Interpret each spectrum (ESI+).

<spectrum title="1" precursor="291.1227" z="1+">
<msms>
  <peak mz="159.081" rel="10" ann="C11H11O+ (loss of C5H8O4)"/>
  <peak mz="171.081" rel="11" ann="C12H11O+ (loss of C4H8O4)"/>
  <peak mz="185.096" rel="15" ann="C13H13O+ (loss of C3H6O4)"/>
  <peak mz="189.091" rel="15" ann="C12H13O2+ (loss of C4H6O3)"/>
  <peak mz="199.112" rel="11" ann="C14H15O+ (loss of C2H4O4)"/>
  <peak mz="203.071" rel="13" ann="C12H11O3+ (loss of C4H8O2)"/>
  <peak mz="203.107" rel="19" ann="C13H15O2+ (loss of C3H4O3)"/>
  <peak mz="213.091" rel="13" ann="C14H13O2+ (loss of C2H6O3)"/>
  <peak mz="217.086" rel="20" ann="C13H13O3+ (loss of C3H6O2)"/>
  <peak mz="217.122" rel="14" ann="C14H17O2+ (loss of C2H2O3)"/>
  <peak mz="227.107" rel="10" ann="C15H15O2+ (loss of CH2O2 + H2O)"/>
  <peak mz="231.066" rel="16" ann="C13H11O4+ (loss of C3H8O)"/>
  <peak mz="231.102" rel="41" ann="C14H15O3+ (loss of C2H4O2)"/>
  <peak mz="231.138" rel="11"/>
  <peak mz="245.081" rel="13" ann="C14H13O4+ (loss of C2H6O)"/>
  <peak mz="245.117" rel="27" ann="C15H17O3+ (loss of CH2O2)"/>
  <peak mz="246.149" rel="19"/>
  <peak mz="259.095" rel="11"/>
  <peak mz="263.105" rel="11"/>
  <peak mz="263.140" rel="23"/>
  <peak mz="273.112" rel="17"/>
  <peak mz="291.121" rel="100" ann="C16H19O5+ precursor"/>
</msms>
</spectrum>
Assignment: Composition C16H19O5+; not identified further. tR 428 s.

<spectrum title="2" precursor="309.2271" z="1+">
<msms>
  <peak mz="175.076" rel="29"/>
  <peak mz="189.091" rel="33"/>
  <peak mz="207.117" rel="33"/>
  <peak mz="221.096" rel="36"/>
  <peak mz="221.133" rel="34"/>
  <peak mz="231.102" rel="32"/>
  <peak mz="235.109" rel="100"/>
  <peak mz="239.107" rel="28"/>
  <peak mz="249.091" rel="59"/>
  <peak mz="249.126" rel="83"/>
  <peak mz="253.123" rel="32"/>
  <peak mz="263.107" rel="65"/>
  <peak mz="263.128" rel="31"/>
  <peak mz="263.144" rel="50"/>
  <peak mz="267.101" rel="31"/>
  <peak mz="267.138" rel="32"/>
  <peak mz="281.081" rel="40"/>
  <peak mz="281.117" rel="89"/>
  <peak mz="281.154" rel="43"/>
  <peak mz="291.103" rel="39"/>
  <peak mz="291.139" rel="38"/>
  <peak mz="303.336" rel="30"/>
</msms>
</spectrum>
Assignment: Unassigned. tR 431 s.

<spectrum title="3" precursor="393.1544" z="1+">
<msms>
  <peak mz="199.075" rel="7" ann="C13H11O2+ (loss of C7H14O6)"/>
  <peak mz="213.091" rel="6" ann="C14H13O2+ (loss of C6H12O6)"/>
  <peak mz="215.107" rel="8" ann="C14H15O2+ (loss of C6H10O6)"/>
  <peak mz="217.086" rel="9" ann="C13H13O3+ (loss of C7H12O5)"/>
  <peak mz="227.107" rel="8" ann="C15H15O2+ (loss of C5H10O6)"/>
  <peak mz="231.101" rel="7"/>
  <peak mz="245.081" rel="7" ann="C14H13O4+ (loss of C6H12O4)"/>
  <peak mz="269.117" rel="9" ann="C17H17O3+ (loss of C3H8O5)"/>
  <peak mz="273.112" rel="9" ann="C16H17O4+ (loss of C4H8O4)"/>
  <peak mz="283.097" rel="7" ann="C17H15O4+ (loss of C3H10O4)"/>
  <peak mz="287.091" rel="8"/>
  <peak mz="301.107" rel="7" ann="C17H17O5+ (loss of C3H8O3)"/>
  <peak mz="303.336" rel="9"/>
  <peak mz="315.086" rel="7"/>
  <peak mz="315.121" rel="11"/>
  <peak mz="333.133" rel="8"/>
  <peak mz="333.149" rel="7"/>
  <peak mz="361.140" rel="11"/>
  <peak mz="361.177" rel="8"/>
  <peak mz="365.139" rel="7"/>
  <peak mz="375.145" rel="13" ann="C20H23O7+ (loss of H2O)"/>
  <peak mz="393.154" rel="100" ann="C20H25O8+ precursor"/>
</msms>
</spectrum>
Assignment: Likely formula C20H24O8 ([M+H]+, ion C20H25O8+). tR 436 s.

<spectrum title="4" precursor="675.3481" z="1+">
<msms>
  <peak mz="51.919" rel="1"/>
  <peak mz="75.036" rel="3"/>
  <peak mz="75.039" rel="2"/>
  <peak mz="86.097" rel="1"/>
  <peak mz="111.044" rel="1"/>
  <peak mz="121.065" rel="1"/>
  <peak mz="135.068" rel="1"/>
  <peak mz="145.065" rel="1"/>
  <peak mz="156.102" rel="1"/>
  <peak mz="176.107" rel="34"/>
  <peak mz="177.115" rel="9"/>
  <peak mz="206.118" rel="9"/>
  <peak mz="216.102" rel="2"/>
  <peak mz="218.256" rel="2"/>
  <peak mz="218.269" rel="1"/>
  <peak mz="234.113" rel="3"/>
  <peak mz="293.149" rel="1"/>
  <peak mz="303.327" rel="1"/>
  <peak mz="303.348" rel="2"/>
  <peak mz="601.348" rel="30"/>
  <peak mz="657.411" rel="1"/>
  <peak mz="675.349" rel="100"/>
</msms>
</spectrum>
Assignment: No annotation. tR 442 s.

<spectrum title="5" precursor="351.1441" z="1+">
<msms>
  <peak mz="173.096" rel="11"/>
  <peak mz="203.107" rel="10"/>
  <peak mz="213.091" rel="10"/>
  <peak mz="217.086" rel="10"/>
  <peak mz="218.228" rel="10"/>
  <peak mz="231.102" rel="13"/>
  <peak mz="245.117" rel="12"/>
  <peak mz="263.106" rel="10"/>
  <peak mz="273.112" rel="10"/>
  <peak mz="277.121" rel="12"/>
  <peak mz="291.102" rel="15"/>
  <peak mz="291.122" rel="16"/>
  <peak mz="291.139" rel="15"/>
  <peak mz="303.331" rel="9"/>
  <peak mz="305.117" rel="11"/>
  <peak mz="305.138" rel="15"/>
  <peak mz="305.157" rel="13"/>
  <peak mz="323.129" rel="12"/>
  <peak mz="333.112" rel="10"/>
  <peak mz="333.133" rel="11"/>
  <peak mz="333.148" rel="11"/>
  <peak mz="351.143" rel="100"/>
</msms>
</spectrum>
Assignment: Not annotated. tR 445 s.

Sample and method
Listed for the study as a whole: Synechococcus, environmental samples
Instrument: Orbitrap QExactive HF
Preparation in this study: Solid-phase extracted DOM and algal extracts, reversed-phase LC, Orbitrap Q Exactive HF, positive mode MS2.
Material: marine DOM
Project: DOM Interlab-LCMS 2021 - lab15
MassIVE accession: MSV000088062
